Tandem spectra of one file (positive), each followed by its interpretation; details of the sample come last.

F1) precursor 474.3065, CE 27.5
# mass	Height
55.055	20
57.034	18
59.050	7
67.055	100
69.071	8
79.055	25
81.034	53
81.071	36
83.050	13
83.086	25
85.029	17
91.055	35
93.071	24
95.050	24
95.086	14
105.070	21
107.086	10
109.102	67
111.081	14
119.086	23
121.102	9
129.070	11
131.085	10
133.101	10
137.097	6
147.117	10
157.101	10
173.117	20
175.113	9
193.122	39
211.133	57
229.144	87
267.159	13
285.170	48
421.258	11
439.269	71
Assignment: The ion is C24H44NO8+. Confidence 1.00.
Annotated peaks: m/z 55.055 C4H7+; m/z 57.034 C3H5O+; m/z 59.050 C3H7O+; m/z 67.055 C5H7+; m/z 69.071 C5H9+; m/z 79.055 C6H7+; m/z 81.034 C5H5O+; m/z 81.071 C6H9+; m/z 83.050 C5H7O+; m/z 83.086 C6H11+; m/z 85.029 C4H5O2+; m/z 91.055 C7H7+; m/z 93.071 C7H9+; m/z 95.050 C6H7O+; m/z 95.086 C7H11+; m/z 105.070 C8H9+; m/z 107.086 C8H11+; m/z 109.102 C8H13+; m/z 111.081 C7H11O+; m/z 119.086 C9H11+; m/z 121.102 C9H13+; m/z 129.070 C10H9+; m/z 131.085 C10H11+; m/z 133.101 C10H13+; m/z 137.097 C9H13O+; m/z 147.117 C11H15+; m/z 157.101 C12H13+; m/z 173.117 C9H17O3+; m/z 175.113 C12H15O+; m/z 193.122 C12H17O2+; m/z 211.133 C12H19O3+; m/z 229.144 C12H21O4+; m/z 267.159 C15H23O4+; m/z 285.170 C15H25O5+; m/z 421.258 C24H37O6+; m/z 439.269 C24H39O7+

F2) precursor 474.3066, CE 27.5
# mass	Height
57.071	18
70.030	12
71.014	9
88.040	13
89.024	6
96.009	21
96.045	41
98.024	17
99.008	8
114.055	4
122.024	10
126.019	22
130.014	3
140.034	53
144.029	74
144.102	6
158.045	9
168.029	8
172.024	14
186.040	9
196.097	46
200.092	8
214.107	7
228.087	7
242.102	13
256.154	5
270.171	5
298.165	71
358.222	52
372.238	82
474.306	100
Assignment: Likely formula C24H43NO8 ([M+H]+, ion C24H44NO8+). Likely class: Carboxylic acids and derivatives. Confidence 1.00.
Annotated peaks: m/z 57.071 C4H9+; m/z 70.030 C3H4NO+; m/z 71.014 C3H3O2+; m/z 88.040 C3H6NO2+; m/z 89.024 C3H5O3+; m/z 96.009 C4H2NO2+; m/z 96.045 C5H6NO+; m/z 98.024 C4H4NO2+; m/z 99.008 C4H3O3+; m/z 114.055 C5H8NO2+; m/z 122.024 C6H4NO2+; m/z 126.019 C5H4NO3+; m/z 130.014 C4H4NO4+; m/z 140.034 C6H6NO3+; m/z 144.029 C5H6NO4+; m/z 144.102 C7H14NO2+; m/z 158.045 C6H8NO4+; m/z 168.029 C7H6NO4+; m/z 172.024 C6H6NO5+; m/z 186.040 C7H8NO5+; m/z 196.097 C10H14NO3+; m/z 200.092 C9H14NO4+; m/z 214.107 C10H16NO4+; m/z 228.087 C10H14NO5+; m/z 242.102 C11H16NO5+; m/z 256.154 C13H22NO4+; m/z 270.171 C14H24NO4+; m/z 298.165 C15H24NO5+; m/z 358.222 C18H32NO6+; m/z 372.238 C19H34NO6+; m/z 474.306 C24H44NO8+ (precursor)
Chance of each structure for C24H43NO8 [M+H]+: CCCCOC(=O)CC(NC(CC(=O)OCCCC)C(=O)OCCCC)C(=O)OCCCC (in silico): 16%; none of these: 84%

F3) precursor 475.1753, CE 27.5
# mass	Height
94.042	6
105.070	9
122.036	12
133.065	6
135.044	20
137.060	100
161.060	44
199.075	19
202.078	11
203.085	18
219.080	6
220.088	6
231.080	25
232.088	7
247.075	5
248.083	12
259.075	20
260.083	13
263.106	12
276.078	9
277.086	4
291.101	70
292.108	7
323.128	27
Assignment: The ion is C28H27O7+. Confidence 0.98.
Annotated peaks: m/z 105.070 C8H9+; m/z 122.036 C7H6O2+•; m/z 133.065 C9H9O+; m/z 135.044 C8H7O2+; m/z 137.060 C8H9O2+; m/z 161.060 C10H9O2+; m/z 199.075 C13H11O2+; m/z 202.078 C16H10+•; m/z 203.085 C16H11+; m/z 219.080 C16H11O+; m/z 231.080 C17H11O+; m/z 247.075 C17H11O2+; m/z 248.083 C17H12O2+•; m/z 259.075 C18H11O2+; m/z 260.083 C18H12O2+•; m/z 263.106 C18H15O2+; m/z 277.086 C18H13O3+; m/z 291.101 C19H15O3+; m/z 323.128 C20H19O4+

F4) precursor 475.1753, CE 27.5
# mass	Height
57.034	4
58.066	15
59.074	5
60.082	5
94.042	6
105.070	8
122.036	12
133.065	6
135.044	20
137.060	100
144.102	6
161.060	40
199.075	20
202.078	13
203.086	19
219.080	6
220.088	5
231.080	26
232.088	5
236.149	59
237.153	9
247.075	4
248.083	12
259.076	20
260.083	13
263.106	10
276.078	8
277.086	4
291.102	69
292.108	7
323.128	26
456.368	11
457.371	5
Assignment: The ion is C28H27O7+. Confidence 0.98.
Annotated peaks: m/z 57.034 C3H5O+; m/z 105.070 C8H9+; m/z 122.036 C7H6O2+•; m/z 133.065 C9H9O+; m/z 135.044 C8H7O2+; m/z 137.060 C8H9O2+; m/z 161.060 C10H9O2+; m/z 199.075 C13H11O2+; m/z 202.078 C16H10+•; m/z 203.086 C16H11+; m/z 219.080 C16H11O+; m/z 231.080 C17H11O+; m/z 247.075 C17H11O2+; m/z 248.083 C17H12O2+•; m/z 259.076 C18H11O2+; m/z 260.083 C18H12O2+•; m/z 263.106 C18H15O2+; m/z 277.086 C18H13O3+; m/z 291.102 C19H15O3+; m/z 323.128 C20H19O4+

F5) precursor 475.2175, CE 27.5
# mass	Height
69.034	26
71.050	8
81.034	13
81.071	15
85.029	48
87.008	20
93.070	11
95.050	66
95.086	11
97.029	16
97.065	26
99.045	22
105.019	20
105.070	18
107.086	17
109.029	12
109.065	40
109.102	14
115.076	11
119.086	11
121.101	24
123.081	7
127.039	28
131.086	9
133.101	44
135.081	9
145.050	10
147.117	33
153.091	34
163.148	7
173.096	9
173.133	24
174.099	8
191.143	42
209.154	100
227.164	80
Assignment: Likely formula C22H34O11 ([M+H]+, ion C22H35O11+). Confidence 0.87.
Annotated peaks: m/z 69.034 C4H5O+; m/z 71.050 C4H7O+; m/z 81.034 C5H5O+; m/z 81.071 C6H9+; m/z 85.029 C4H5O2+; m/z 87.008 C3H3O3+; m/z 93.070 C7H9+; m/z 95.050 C6H7O+; m/z 95.086 C7H11+; m/z 97.029 C5H5O2+; m/z 97.065 C6H9O+; m/z 99.045 C5H7O2+; m/z 105.019 C3H5O4+; m/z 105.070 C8H9+; m/z 107.086 C8H11+; m/z 109.029 C6H5O2+; m/z 109.065 C7H9O+; m/z 109.102 C8H13+; m/z 115.076 C6H11O2+; m/z 119.086 C9H11+; m/z 121.101 C9H13+; m/z 123.081 C8H11O+; m/z 127.039 C6H7O3+; m/z 131.086 C10H11+; m/z 133.101 C10H13+; m/z 135.081 C9H11O+; m/z 145.050 C6H9O4+; m/z 147.117 C11H15+; m/z 153.091 C9H13O2+; m/z 163.148 C12H19+; m/z 173.096 C12H13O+; m/z 173.133 C13H17+; m/z 191.143 C13H19O+; m/z 209.154 C13H21O2+; m/z 227.164 C13H23O3+

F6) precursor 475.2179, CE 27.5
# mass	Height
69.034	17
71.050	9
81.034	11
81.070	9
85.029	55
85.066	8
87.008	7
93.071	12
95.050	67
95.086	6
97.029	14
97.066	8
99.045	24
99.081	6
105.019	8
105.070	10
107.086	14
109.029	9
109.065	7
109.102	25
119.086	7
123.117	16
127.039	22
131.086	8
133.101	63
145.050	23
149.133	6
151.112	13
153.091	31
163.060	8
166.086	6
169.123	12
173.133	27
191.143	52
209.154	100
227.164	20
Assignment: The ion is C22H35O11+. Confidence 0.98.
Annotated peaks: m/z 69.034 C4H5O+; m/z 71.050 C4H7O+; m/z 81.034 C5H5O+; m/z 81.070 C6H9+; m/z 85.029 C4H5O2+; m/z 85.066 C5H9O+; m/z 87.008 C3H3O3+; m/z 93.071 C7H9+; m/z 95.050 C6H7O+; m/z 95.086 C7H11+; m/z 97.029 C5H5O2+; m/z 97.066 C6H9O+; m/z 99.045 C5H7O2+; m/z 99.081 C6H11O+; m/z 105.019 C3H5O4+; m/z 105.070 C8H9+; m/z 107.086 C8H11+; m/z 109.029 C6H5O2+; m/z 109.065 C7H9O+; m/z 109.102 C8H13+; m/z 119.086 C9H11+; m/z 123.117 C9H15+; m/z 127.039 C6H7O3+; m/z 131.086 C10H11+; m/z 133.101 C10H13+; m/z 145.050 C6H9O4+; m/z 149.133 C11H17+; m/z 151.112 C10H15O+; m/z 153.091 C9H13O2+; m/z 163.060 C6H11O5+; m/z 169.123 C10H17O2+; m/z 173.133 C13H17+; m/z 191.143 C13H19O+; m/z 209.154 C13H21O2+; m/z 227.164 C13H23O3+

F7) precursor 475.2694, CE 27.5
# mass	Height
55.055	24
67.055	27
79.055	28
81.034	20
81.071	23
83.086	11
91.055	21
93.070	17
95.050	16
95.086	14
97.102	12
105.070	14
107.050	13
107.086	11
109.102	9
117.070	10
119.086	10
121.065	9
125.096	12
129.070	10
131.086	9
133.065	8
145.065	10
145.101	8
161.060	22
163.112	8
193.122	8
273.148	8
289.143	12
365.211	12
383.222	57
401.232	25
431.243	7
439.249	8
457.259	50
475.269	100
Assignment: The ion is C27H39O7+. Confidence 0.97.
Annotated peaks: m/z 55.055 C4H7+; m/z 67.055 C5H7+; m/z 79.055 C6H7+; m/z 81.034 C5H5O+; m/z 81.071 C6H9+; m/z 83.086 C6H11+; m/z 91.055 C7H7+; m/z 93.070 C7H9+; m/z 95.050 C6H7O+; m/z 95.086 C7H11+; m/z 97.102 C7H13+; m/z 105.070 C8H9+; m/z 107.050 C7H7O+; m/z 107.086 C8H11+; m/z 109.102 C8H13+; m/z 117.070 C9H9+; m/z 119.086 C9H11+; m/z 121.065 C8H9O+; m/z 125.096 C8H13O+; m/z 129.070 C10H9+; m/z 131.086 C10H11+; m/z 133.065 C9H9O+; m/z 145.065 C10H9O+; m/z 145.101 C11H13+; m/z 161.060 C10H9O2+; m/z 163.112 C11H15O+; m/z 193.122 C12H17O2+; m/z 273.148 C17H21O3+; m/z 289.143 C17H21O4+; m/z 365.211 C24H29O3+; m/z 383.222 C24H31O4+; m/z 401.232 C24H33O5+; m/z 431.243 C25H35O6+; m/z 439.249 C27H35O5+; m/z 457.259 C27H37O6+; m/z 475.269 C27H39O7+ (precursor)

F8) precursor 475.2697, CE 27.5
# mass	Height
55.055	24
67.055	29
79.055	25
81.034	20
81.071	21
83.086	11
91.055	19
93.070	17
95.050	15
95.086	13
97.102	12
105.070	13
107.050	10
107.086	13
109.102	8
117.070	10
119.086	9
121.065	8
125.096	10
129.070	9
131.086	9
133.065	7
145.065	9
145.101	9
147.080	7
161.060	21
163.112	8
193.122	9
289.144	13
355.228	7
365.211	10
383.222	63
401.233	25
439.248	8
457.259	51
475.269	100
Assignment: The ion is C27H39O7+. Confidence 0.97.
Annotated peaks: m/z 55.055 C4H7+; m/z 67.055 C5H7+; m/z 79.055 C6H7+; m/z 81.034 C5H5O+; m/z 81.071 C6H9+; m/z 83.086 C6H11+; m/z 91.055 C7H7+; m/z 93.070 C7H9+; m/z 95.050 C6H7O+; m/z 95.086 C7H11+; m/z 97.102 C7H13+; m/z 105.070 C8H9+; m/z 107.050 C7H7O+; m/z 107.086 C8H11+; m/z 109.102 C8H13+; m/z 117.070 C9H9+; m/z 119.086 C9H11+; m/z 121.065 C8H9O+; m/z 125.096 C8H13O+; m/z 129.070 C10H9+; m/z 131.086 C10H11+; m/z 133.065 C9H9O+; m/z 145.065 C10H9O+; m/z 145.101 C11H13+; m/z 147.080 C10H11O+; m/z 161.060 C10H9O2+; m/z 163.112 C11H15O+; m/z 193.122 C12H17O2+; m/z 289.144 C17H21O4+; m/z 355.228 C23H31O3+; m/z 365.211 C24H29O3+; m/z 383.222 C24H31O4+; m/z 401.233 C24H33O5+; m/z 439.248 C27H35O5+; m/z 457.259 C27H37O6+; m/z 475.269 C27H39O7+ (precursor)

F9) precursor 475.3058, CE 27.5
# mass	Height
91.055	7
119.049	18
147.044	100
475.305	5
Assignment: The ion is C28H43O6+. Likely class: Cinnamic acids and derivatives. Confidence 1.00.
Annotated peaks: m/z 91.055 C7H7+; m/z 119.049 C8H7O+; m/z 147.044 C9H7O2+; m/z 475.305 C28H43O6+ (precursor)

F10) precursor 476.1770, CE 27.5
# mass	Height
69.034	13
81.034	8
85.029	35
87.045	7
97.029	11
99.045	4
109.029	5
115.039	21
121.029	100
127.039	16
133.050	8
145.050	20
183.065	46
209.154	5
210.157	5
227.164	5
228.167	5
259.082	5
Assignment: Likely formula C20H26O12 ([M+NH4]+, ion C20H30NO12+). Confidence 0.91.
Annotated peaks: m/z 69.034 C4H5O+; m/z 81.034 C5H5O+; m/z 85.029 C4H5O2+; m/z 87.045 C4H7O2+; m/z 97.029 C5H5O2+; m/z 99.045 C5H7O2+; m/z 109.029 C6H5O2+; m/z 115.039 C5H7O3+; m/z 121.029 C7H5O2+; m/z 127.039 C6H7O3+; m/z 133.050 C5H9O4+; m/z 145.050 C6H9O4+; m/z 183.065 C9H11O4+; m/z 209.154 C13H21O2+; m/z 227.164 C13H23O3+; m/z 259.082 C11H15O7+

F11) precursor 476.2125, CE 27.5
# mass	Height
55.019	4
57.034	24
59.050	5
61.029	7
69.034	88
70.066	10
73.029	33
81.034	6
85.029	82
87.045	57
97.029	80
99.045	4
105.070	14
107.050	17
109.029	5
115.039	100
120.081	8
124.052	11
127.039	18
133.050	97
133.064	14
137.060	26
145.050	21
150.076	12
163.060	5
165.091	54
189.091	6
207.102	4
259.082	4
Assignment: Likely formula C21H30O11 ([M+NH4]+, ion C21H34NO11+). Likely class: Organooxygen compounds. Confidence 0.97.
Annotated peaks: m/z 55.019 C3H3O+; m/z 57.034 C3H5O+; m/z 59.050 C3H7O+; m/z 61.029 C2H5O2+; m/z 69.034 C4H5O+; m/z 73.029 C3H5O2+; m/z 81.034 C5H5O+; m/z 85.029 C4H5O2+; m/z 87.045 C4H7O2+; m/z 97.029 C5H5O2+; m/z 99.045 C5H7O2+; m/z 105.070 C8H9+; m/z 107.050 C7H7O+; m/z 109.029 C6H5O2+; m/z 115.039 C5H7O3+; m/z 124.052 C7H8O2+•; m/z 127.039 C6H7O3+; m/z 133.050 C5H9O4+; m/z 133.064 C9H9O+; m/z 137.060 C8H9O2+; m/z 145.050 C6H9O4+; m/z 150.076 C5H12NO4+; m/z 163.060 C6H11O5+; m/z 165.091 C10H13O2+; m/z 189.091 C12H13O2+; m/z 207.102 C12H15O3+; m/z 259.082 C11H15O7+
Chance of each structure for C21H30O11 [M+NH4]+: 2-Methoxy-4-allylphenyl 6-O-apio-furanosyl-glucopyranoside, C=CCc1ccc(OC2OC(COC3OCC(O)(CO)C3O)C(O)C(O)C2O)c(OC)c1: 50%; Gein, C=CCc1ccc(OC2OC(COC3OCC(O)C(O)C3O)C(O)C(O)C2O)c(OC)c1: 4%; none of these: 46%

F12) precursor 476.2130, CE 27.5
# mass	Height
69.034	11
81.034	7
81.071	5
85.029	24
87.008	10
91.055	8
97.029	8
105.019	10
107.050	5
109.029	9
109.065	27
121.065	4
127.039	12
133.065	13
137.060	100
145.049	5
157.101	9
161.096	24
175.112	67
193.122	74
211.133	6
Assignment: Likely formula C21H30O11 ([M+NH4]+, ion C21H34NO11+). Confidence 0.96.
Annotated peaks: m/z 69.034 C4H5O+; m/z 81.034 C5H5O+; m/z 81.071 C6H9+; m/z 85.029 C4H5O2+; m/z 87.008 C3H3O3+; m/z 91.055 C7H7+; m/z 97.029 C5H5O2+; m/z 105.019 C3H5O4+; m/z 107.050 C7H7O+; m/z 109.029 C6H5O2+; m/z 109.065 C7H9O+; m/z 121.065 C8H9O+; m/z 127.039 C6H7O3+; m/z 133.065 C9H9O+; m/z 137.060 C8H9O2+; m/z 145.049 C6H9O4+; m/z 157.101 C12H13+; m/z 161.096 C11H13O+; m/z 175.112 C12H15O+; m/z 193.122 C12H17O2+; m/z 211.133 C12H19O3+

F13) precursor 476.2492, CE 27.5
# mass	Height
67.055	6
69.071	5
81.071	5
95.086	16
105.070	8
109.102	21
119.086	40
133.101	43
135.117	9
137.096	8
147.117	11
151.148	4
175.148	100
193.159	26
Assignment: Likely formula C22H34O10 ([M+NH4]+, ion C22H38NO10+). Confidence 0.94.
Annotated peaks: m/z 67.055 C5H7+; m/z 69.071 C5H9+; m/z 81.071 C6H9+; m/z 95.086 C7H11+; m/z 105.070 C8H9+; m/z 109.102 C8H13+; m/z 119.086 C9H11+; m/z 133.101 C10H13+; m/z 135.117 C10H15+; m/z 137.096 C9H13O+; m/z 147.117 C11H15+; m/z 151.148 C11H19+; m/z 175.148 C13H19+; m/z 193.159 C13H21O+
Chance of each structure for C22H34O10 [M+NH4]+: CC1=CC(=O)CC(C)(C)C1CCC(C)OC1OC(COC(=O)CC(=O)O)C(O)C(O)C1O: 26%; none of these: 74%

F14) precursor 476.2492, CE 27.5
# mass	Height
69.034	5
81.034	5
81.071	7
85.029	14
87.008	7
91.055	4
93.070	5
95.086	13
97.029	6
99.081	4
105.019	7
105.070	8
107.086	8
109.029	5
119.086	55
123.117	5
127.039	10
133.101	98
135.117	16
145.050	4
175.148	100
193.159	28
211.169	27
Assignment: Likely formula C22H34O10 ([M+NH4]+, ion C22H38NO10+). Likely class: Prenol lipids. Confidence 0.97.
Annotated peaks: m/z 69.034 C4H5O+; m/z 81.034 C5H5O+; m/z 81.071 C6H9+; m/z 85.029 C4H5O2+; m/z 87.008 C3H3O3+; m/z 91.055 C7H7+; m/z 93.070 C7H9+; m/z 95.086 C7H11+; m/z 97.029 C5H5O2+; m/z 99.081 C6H11O+; m/z 105.019 C3H5O4+; m/z 105.070 C8H9+; m/z 107.086 C8H11+; m/z 109.029 C6H5O2+; m/z 119.086 C9H11+; m/z 123.117 C9H15+; m/z 127.039 C6H7O3+; m/z 133.101 C10H13+; m/z 135.117 C10H15+; m/z 145.050 C6H9O4+; m/z 175.148 C13H19+; m/z 193.159 C13H21O+; m/z 211.169 C13H23O2+

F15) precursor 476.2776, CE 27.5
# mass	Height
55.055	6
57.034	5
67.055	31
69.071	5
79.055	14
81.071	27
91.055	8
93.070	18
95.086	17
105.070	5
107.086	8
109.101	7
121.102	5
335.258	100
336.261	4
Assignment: Lipid: LPE 18:3 (C23H42NO7P, [M+H]+).
Annotated peaks: m/z 55.055 C4H7+; m/z 57.034 C3H5O+; m/z 67.055 C5H7+; m/z 69.071 C5H9+; m/z 79.055 C6H7+; m/z 81.071 C6H9+; m/z 91.055 C7H7+; m/z 93.070 C7H9+; m/z 95.086 C7H11+; m/z 105.070 C8H9+; m/z 107.086 C8H11+; m/z 109.101 C8H13+; m/z 121.102 C9H13+; m/z 335.258 C21H35O3+

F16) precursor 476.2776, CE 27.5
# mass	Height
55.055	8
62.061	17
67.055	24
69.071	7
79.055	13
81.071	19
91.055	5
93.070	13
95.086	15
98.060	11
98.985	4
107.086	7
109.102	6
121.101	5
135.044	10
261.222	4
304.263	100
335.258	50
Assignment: Fragments are those of a lysophosphatidylethanolamine. Mass fits LPE 18:3, C23H42NO7P, as [M+H]+.
Annotated peaks: m/z 55.055 C4H7+; m/z 62.061 C2H8NO+; m/z 67.055 C5H7+; m/z 69.071 C5H9+; m/z 79.055 C6H7+; m/z 81.071 C6H9+; m/z 91.055 C7H7+; m/z 93.070 C7H9+; m/z 95.086 C7H11+; m/z 98.060 C5H8NO+; m/z 98.985 H4O4P+; m/z 107.086 C8H11+; m/z 109.102 C8H13+; m/z 121.101 C9H13+; m/z 135.044 C8H7O2+; m/z 261.222 C18H29O+; m/z 304.263 C20H34NO+; m/z 335.258 C21H35O3+

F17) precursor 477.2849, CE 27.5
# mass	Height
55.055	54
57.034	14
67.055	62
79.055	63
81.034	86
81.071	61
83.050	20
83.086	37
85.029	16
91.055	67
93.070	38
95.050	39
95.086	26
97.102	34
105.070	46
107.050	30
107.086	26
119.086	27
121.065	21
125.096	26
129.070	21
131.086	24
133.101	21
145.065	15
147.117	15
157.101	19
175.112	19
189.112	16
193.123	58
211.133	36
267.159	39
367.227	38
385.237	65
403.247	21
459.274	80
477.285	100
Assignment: The ion is C27H41O7+. Confidence 0.95.
Annotated peaks: m/z 55.055 C4H7+; m/z 57.034 C3H5O+; m/z 67.055 C5H7+; m/z 79.055 C6H7+; m/z 81.034 C5H5O+; m/z 81.071 C6H9+; m/z 83.050 C5H7O+; m/z 83.086 C6H11+; m/z 85.029 C4H5O2+; m/z 91.055 C7H7+; m/z 93.070 C7H9+; m/z 95.050 C6H7O+; m/z 95.086 C7H11+; m/z 97.102 C7H13+; m/z 105.070 C8H9+; m/z 107.050 C7H7O+; m/z 107.086 C8H11+; m/z 119.086 C9H11+; m/z 121.065 C8H9O+; m/z 125.096 C8H13O+; m/z 129.070 C10H9+; m/z 131.086 C10H11+; m/z 133.101 C10H13+; m/z 145.065 C10H9O+; m/z 147.117 C11H15+; m/z 157.101 C12H13+; m/z 175.112 C12H15O+; m/z 189.112 C9H17O4+; m/z 193.123 C12H17O2+; m/z 211.133 C12H19O3+; m/z 267.159 C15H23O4+; m/z 367.227 C24H31O3+; m/z 385.237 C24H33O4+; m/z 403.247 C24H35O5+; m/z 459.274 C27H39O6+; m/z 477.285 C27H41O7+ (precursor)

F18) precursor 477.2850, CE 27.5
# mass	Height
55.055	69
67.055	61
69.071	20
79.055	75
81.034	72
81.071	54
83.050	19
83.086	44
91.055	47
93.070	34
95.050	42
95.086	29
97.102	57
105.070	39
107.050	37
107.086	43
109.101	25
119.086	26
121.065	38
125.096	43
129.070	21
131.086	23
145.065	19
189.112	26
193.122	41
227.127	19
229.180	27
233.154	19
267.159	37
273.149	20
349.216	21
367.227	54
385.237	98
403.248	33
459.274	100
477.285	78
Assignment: The ion is C27H41O7+. Confidence 0.95.
Annotated peaks: m/z 55.055 C4H7+; m/z 67.055 C5H7+; m/z 69.071 C5H9+; m/z 79.055 C6H7+; m/z 81.034 C5H5O+; m/z 81.071 C6H9+; m/z 83.050 C5H7O+; m/z 83.086 C6H11+; m/z 91.055 C7H7+; m/z 93.070 C7H9+; m/z 95.050 C6H7O+; m/z 95.086 C7H11+; m/z 97.102 C7H13+; m/z 105.070 C8H9+; m/z 107.050 C7H7O+; m/z 107.086 C8H11+; m/z 109.101 C8H13+; m/z 119.086 C9H11+; m/z 121.065 C8H9O+; m/z 125.096 C8H13O+; m/z 129.070 C10H9+; m/z 131.086 C10H11+; m/z 145.065 C10H9O+; m/z 189.112 C9H17O4+; m/z 193.122 C12H17O2+; m/z 227.127 C12H19O4+; m/z 229.180 C13H25O3+; m/z 233.154 C15H21O2+; m/z 267.159 C15H23O4+; m/z 273.149 C17H21O3+; m/z 349.216 C24H29O2+; m/z 367.227 C24H31O3+; m/z 385.237 C24H33O4+; m/z 403.248 C24H35O5+; m/z 459.274 C27H39O6+; m/z 477.285 C27H41O7+ (precursor)

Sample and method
Species named by the depositors: Stemona japonica
Instrument: Q Exactive
Data set: Reference metabolome of Stemona japonica, several tissues, redundant spectra removed
